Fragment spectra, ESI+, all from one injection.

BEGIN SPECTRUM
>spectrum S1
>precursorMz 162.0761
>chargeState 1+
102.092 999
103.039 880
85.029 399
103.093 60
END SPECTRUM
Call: Fragments: 103.039 C4H7O3+, 85.029 C4H5O2+. The ion is C6H12NO4+. (p = 0.99). Elutes at 15 s.

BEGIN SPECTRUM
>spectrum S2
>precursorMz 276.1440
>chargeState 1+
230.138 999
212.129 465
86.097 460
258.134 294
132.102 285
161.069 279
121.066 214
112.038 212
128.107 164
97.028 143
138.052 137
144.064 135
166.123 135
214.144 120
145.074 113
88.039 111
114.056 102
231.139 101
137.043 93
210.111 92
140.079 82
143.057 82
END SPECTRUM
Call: Peaks explained: 230.138 C11H20NO4+, 212.129 C11H18NO3+, 86.097 C5H12N+. The ion is C12H22NO6+. Class: Carboxylic acids and derivatives. (p = 0.98). Elutes at 27 s.
Chance of each structure for C12H23NO7 [M+H-H2O]+: CC(C)CC(NC(C=O)C(O)C(O)C(O)CO)C(=O)O, p=46%; CC(C)CC(NCC(=O)C(O)C(O)C(O)CO)C(=O)O, p=6%; none of these, p=48%

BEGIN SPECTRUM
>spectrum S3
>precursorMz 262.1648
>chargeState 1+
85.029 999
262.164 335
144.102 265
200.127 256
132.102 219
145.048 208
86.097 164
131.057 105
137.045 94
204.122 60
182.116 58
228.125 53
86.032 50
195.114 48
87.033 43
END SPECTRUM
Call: Fragments: 204.122 C9H18NO4+, 144.102 C7H14NO2+, 137.045 C4H9O5+, 132.102 C6H14NO2+, 86.097 C5H12N+, 85.029 C4H5O2+. Lipid: CAR 5:0;O (C12H23NO5, [M+H]+). Only the carbons, unsaturation and extra oxygens of the chain are known. Elutes at 27 s.

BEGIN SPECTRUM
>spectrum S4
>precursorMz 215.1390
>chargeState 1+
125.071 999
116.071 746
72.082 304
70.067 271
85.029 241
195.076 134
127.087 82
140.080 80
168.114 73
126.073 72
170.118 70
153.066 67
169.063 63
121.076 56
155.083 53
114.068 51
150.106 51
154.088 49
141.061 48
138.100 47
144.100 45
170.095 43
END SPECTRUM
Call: Peaks explained: 170.118 C9H16NO2+, 153.066 C7H9N2O2+, 127.087 C6H11N2O+, 125.071 C6H9N2O+, 116.071 C5H10NO2+, 85.029 C4H5O2+. Ion C10H19N2O3+, likely [M+H]+ of C10H18N2O3; structure open. Class: Carboxylic acids and derivatives. (p = 0.93). Elutes at 28 s.

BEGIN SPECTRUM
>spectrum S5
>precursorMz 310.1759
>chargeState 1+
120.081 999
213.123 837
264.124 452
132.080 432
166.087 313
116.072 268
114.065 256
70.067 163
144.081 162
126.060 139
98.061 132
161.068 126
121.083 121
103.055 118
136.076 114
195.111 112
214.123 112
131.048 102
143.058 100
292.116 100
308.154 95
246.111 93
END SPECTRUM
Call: Peaks explained: 264.124 C14H18NO4+, 213.123 C10H17N2O3+, 132.080 C9H10N+, 120.081 C8H10N+, 116.072 C5H10NO2+, 114.065 C4H8N3O+. The ion is C15H24N3O4+. (p = 0.96). Elutes at 31 s.
Chance of each structure for C15H23N3O4 [M+H]+: Pro-Pro-Pro, O=C(O)C1CCCN1C(=O)C1CCCN1C(=O)C1CCCN1, p=16%; none of these, p=84%

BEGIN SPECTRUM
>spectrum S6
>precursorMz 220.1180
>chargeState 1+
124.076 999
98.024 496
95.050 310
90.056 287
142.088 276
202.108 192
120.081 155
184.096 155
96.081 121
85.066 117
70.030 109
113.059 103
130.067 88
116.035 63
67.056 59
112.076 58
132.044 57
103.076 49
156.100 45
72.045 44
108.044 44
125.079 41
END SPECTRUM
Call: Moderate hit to pantothenic acid, CC(C)(CO)C(O)C(=O)NCCC(=O)O; C9H17NO5 as [M+H]+. The formula is firmer than the structure. Belongs to Organic oxygen compounds / Organooxygen compounds. Elutes at 39 s.

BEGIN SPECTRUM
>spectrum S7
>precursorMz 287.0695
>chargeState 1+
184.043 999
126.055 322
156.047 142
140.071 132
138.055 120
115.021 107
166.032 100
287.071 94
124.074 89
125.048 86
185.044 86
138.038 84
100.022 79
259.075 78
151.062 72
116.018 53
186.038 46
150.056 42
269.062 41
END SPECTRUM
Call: Peaks explained: 184.043 C8H10NO2S+, 156.047 C7H10NOS+, 126.055 C6H8NO2+. Ion C11H15N2O5S+, likely [M+H]+ of C11H14N2O5S; structure open. Class: Carboxylic acids and derivatives. (p = 0.96). Elutes at 41 s.

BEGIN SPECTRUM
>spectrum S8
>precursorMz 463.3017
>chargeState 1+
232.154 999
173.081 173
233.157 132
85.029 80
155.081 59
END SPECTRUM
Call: Main product ions: 232.154 C11H22NO4+, 173.081 C8H13O4+, 155.081 C7H11N2O2+, 85.029 C4H5O2+. The ion is C22H43N2O8+. (p = 0.97). Elutes at 46 s.

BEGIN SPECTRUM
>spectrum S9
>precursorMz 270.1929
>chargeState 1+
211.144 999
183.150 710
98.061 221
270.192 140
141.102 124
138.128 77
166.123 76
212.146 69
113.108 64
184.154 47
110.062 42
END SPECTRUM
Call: Main product ions: 211.144 C11H19N2O2+, 183.150 C10H19N2O+. Ion C12H24N5O2+, likely [M+H]+ of C12H23N5O2; structure open. Class: Carboxylic acids and derivatives. (p = 0.97). Elutes at 54 s.
Chance of each structure for C12H23N5O2 [M+H]+: cyclo(L-Leu-Arg), CC(C)CC1NC(=O)C(CCCNC(=N)N)NC1=O, p=44%; CCC(C)C1NC(=O)C(CCCNC(=N)N)NC1=O (in silico), p=7%; none of these, p=49%

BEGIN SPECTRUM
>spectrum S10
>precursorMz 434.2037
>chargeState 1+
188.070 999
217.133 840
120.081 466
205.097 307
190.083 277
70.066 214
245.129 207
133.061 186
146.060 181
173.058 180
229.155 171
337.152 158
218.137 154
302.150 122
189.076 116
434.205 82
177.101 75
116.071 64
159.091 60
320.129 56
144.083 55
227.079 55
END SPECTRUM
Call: Peaks explained: 245.129 C14H17N2O2+, 217.133 C13H17N2O+, 205.097 C11H13N2O2+, 190.083 C6H12N3O4+, 188.070 C11H10NO2+, 120.081 C8H10N+. Ion C20H28N5O6+, likely [M+H]+ of C20H27N5O6; structure open. Class: Polypeptides. (p = 0.97). Elutes at 55 s.
Chance of each structure for C20H27N5O6 [M+H]+: NC(=O)CC(NC(=O)CNC(=O)C(Cc1ccccc1)NC(=O)C1CCCN1)C(=O)O (in silico), p=21%; none of these, p=79%

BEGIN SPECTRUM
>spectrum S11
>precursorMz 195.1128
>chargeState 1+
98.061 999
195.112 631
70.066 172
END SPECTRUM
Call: The ion is C10H15N2O2+. (p = 1.00). Elutes at 56 s.

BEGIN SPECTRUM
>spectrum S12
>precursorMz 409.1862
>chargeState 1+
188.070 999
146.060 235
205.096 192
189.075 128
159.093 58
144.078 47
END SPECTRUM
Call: Peaks explained: 188.070 C11H10NO2+, 146.060 C9H8NO+. The ion is C22H25N4O4+. Class: Indoles and derivatives. (p = 0.99). Elutes at 60 s.
Chance of each structure for C11H12N2O2 [2M+H]+: Tryptophan, NC(Cc1c[nH]c2ccccc12)C(=O)O, p=30%; none of these, p=70%

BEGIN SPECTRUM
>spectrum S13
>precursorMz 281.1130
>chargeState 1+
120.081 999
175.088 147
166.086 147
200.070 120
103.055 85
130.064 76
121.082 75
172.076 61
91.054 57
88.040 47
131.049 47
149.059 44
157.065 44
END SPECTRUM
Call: Marker ions: 120.081 phenylalanine immonium. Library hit: Asp-Phe; C13H16N2O5; [M+H]+; NC(CC(=O)O)C(=O)NC(Cc1ccccc1)C(=O)O. (Organic acids and derivatives / Carboxylic acids and derivatives). Elutes at 62 s.

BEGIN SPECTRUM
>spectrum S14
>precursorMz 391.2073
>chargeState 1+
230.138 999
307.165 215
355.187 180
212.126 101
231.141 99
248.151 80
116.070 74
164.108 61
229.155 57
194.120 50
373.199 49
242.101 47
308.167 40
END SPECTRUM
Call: Assigned ions: 355.187 C17H27N2O6+, 307.165 C16H23N2O4+, 230.138 C11H20NO4+, 116.070 C5H10NO2+. Ion C17H31N2O8+, likely [M+H]+ of C17H30N2O8; structure open. Class: Carboxylic acids and derivatives. (p = 0.94). Elutes at 65 s.
Chance of each structure for C17H30N2O8 [M+H]+: CC(C)CC(NCC(=O)C(O)C(O)C(O)CO)C(=O)N1CCCC1C(=O)O (in silico), p=17%; CCC(C)C(NCC(=O)C(O)C(O)C(O)CO)C(=O)N1CCCC1C(=O)O (in silico), p=3%; none of these, p=80%

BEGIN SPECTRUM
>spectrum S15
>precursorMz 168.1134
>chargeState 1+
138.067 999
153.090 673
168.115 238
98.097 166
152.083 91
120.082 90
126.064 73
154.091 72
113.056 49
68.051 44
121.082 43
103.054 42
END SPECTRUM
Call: Ion C8H14N3O+, likely [M+H]+ of C8H13N3O; structure open. (p = 0.99). Elutes at 93 s.

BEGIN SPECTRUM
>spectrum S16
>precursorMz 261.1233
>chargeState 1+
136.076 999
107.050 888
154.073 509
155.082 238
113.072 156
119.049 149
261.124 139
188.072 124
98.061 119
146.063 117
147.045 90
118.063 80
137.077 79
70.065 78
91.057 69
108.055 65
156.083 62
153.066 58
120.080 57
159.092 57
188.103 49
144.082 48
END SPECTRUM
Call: Main product ions: 155.082 C7H11N2O2+, 136.076 C8H10NO+, 113.072 C5H9N2O+, 107.050 C7H7O+. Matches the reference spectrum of cyclo(tyrosyl-prolyl). Formula C14H16N2O3, ion [M+H]+, structure O=C1C(Cc2ccc(O)cc2)N=C(O)C2CCCN12. (Organic acids and derivatives > Carboxylic acids and derivatives). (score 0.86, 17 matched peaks). Elutes at 99 s.

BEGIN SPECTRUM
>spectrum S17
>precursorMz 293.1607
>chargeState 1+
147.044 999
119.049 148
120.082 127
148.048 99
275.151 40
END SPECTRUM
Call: Main product ions: 147.044 C9H7O2+, 119.049 C8H7O+. Ion C14H21N4O3+, likely [M+H]+ of C14H20N4O3; structure open. Class: Cinnamic acids and derivatives. (p = 0.94). Elutes at 100 s.
Chance of each structure for C14H20N4O3 [M+H]+: N=C(N)NCC(O)CCNC(=O)C=Cc1ccc(O)cc1, p=25%; NC(N)=NCCC(O)CNC(=O)C=Cc1ccc(O)cc1, p=4%; none of these, p=71%

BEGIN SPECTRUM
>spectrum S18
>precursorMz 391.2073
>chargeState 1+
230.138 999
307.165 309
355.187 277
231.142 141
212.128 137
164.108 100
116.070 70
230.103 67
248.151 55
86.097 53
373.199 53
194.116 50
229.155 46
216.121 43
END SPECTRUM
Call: Peaks explained: 355.187 C17H27N2O6+, 307.165 C16H23N2O4+, 230.138 C11H20NO4+. Ion C17H31N2O8+, likely [M+H]+ of C17H30N2O8; structure open. Class: Carboxylic acids and derivatives. (p = 0.92). Elutes at 100 s.
Chance of each structure for C17H30N2O8 [M+H]+: CC(C)CC(NCC(=O)C(O)C(O)C(O)CO)C(=O)N1CCCC1C(=O)O (in silico), p=17%; CCC(C)C(NCC(=O)C(O)C(O)C(O)CO)C(=O)N1CCCC1C(=O)O (in silico), p=3%; none of these, p=80%

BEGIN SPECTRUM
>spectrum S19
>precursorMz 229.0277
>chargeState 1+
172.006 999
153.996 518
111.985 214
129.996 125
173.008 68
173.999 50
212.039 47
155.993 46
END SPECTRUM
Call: Fragment formulas: 172.006 C6H6NO3S+, 153.996 C6H4NO2S+. Ion C8H9N2O4S+, likely [M+H]+ of C8H8N2O4S; structure open. Class: Carboxylic acids and derivatives. (p = 0.97). Elutes at 135 s.
Chance of each structure for C8H8N2O4S [M+H]+: CC(=O)c1nc(C(=O)NCC(=O)O)cs1 (in silico), p=15%; none of these, p=85%

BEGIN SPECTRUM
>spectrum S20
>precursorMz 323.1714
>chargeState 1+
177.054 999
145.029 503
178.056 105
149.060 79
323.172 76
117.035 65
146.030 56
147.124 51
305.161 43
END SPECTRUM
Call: Peaks explained: 177.054 C10H9O3+, 145.029 C9H5O2+. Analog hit: Feruloyl agmatine | COc1cc(C=CC(=O)NCCCCN=C(N)N)ccc1O | [M+H]+ | delta +15.9949 | +O. Ion C15H23N4O4+, neutral C15H22N4O4. Most simply an extra oxygen (hydroxylated or oxidized form), position undetermined. The scaffold is a hypothesis. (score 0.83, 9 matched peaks). Elutes at 158 s.

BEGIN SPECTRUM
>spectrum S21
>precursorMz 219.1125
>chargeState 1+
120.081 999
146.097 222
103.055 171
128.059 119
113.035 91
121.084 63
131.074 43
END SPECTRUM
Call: Ion C12H15N2O2+, likely [M+H]+ of C12H14N2O2; structure open. Class: Carboxylic acids and derivatives. (p = 0.99). Elutes at 176 s.
Chance of each structure for C12H14N2O2 [M+H]+: Cyclo(L-Phe-Ala), CC1NC(=O)C(Cc2ccccc2)NC1=O, p=45%; none of these, p=55%

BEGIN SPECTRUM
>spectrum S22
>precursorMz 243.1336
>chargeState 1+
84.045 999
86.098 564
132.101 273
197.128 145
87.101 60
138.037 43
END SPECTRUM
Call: Assigned ions: 132.101 C6H14NO2+, 84.045 C4H6NO+. The ion is C11H19N2O4+. Class: Carboxylic acids and derivatives. (p = 1.00). Elutes at 178 s.

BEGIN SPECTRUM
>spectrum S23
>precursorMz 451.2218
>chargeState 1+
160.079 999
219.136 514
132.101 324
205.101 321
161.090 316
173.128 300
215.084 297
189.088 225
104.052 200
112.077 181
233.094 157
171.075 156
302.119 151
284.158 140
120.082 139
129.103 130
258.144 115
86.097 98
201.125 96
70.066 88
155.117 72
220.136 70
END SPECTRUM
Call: Fragments: 173.128 C8H17N2O2+, 160.079 C7H14NOS+, 132.101 C6H14NO2+. Ion C18H35N4O7S+, likely [M+H]+ of C18H34N4O7S; structure open. (p = 0.94). Elutes at 182 s.
Chance of each structure for C18H34N4O7S [M+H]+: CSCCC(N)C(=O)NC(C(=O)NC(CO)C(=O)NC(CC(C)C)C(=O)O)C(C)O (in silico), p=12%; CCC(C)C(NC(=O)C(CO)NC(=O)C(NC(=O)C(N)CCSC)C(C)O)C(=O)O (in silico), p=6%; none of these, p=82%

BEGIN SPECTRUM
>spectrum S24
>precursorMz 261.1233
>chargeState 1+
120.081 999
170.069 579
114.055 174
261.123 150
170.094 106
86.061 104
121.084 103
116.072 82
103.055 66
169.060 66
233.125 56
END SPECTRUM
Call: Fragment formulas: 120.081 C8H10N+, 114.055 C5H8NO2+, 103.055 C8H7+. Level 3: C14H16N2O3 | [M+H]+ | cyclo(Phe-4-Hyp) or isomer | O=C1NC(Cc2ccccc2)C(=O)N2CC(O)CC12. Class: Organic acids and derivatives > Carboxylic acids and derivatives. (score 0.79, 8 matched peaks). Elutes at 185 s.

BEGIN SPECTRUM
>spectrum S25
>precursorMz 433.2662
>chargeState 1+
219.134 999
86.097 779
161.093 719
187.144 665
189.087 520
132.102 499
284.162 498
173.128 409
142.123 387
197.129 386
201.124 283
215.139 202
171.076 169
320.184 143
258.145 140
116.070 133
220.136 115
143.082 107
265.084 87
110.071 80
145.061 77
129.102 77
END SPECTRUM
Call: Main product ions: 219.134 C9H19N2O4+, 86.097 C5H12N+. Ion C19H37N4O7+, likely [M+H]+ of C19H36N4O7; structure open. Class: Polypeptides. (p = 0.96). Elutes at 193 s.

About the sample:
Source given for the study: food metagenome
MS platform: maXis
Run details: method: C18 reverse phase UHPLC, ESI positive, Bruker maXis impact HD
Dataset: GFOP - Food - Beverage - Data set 1
Keywords: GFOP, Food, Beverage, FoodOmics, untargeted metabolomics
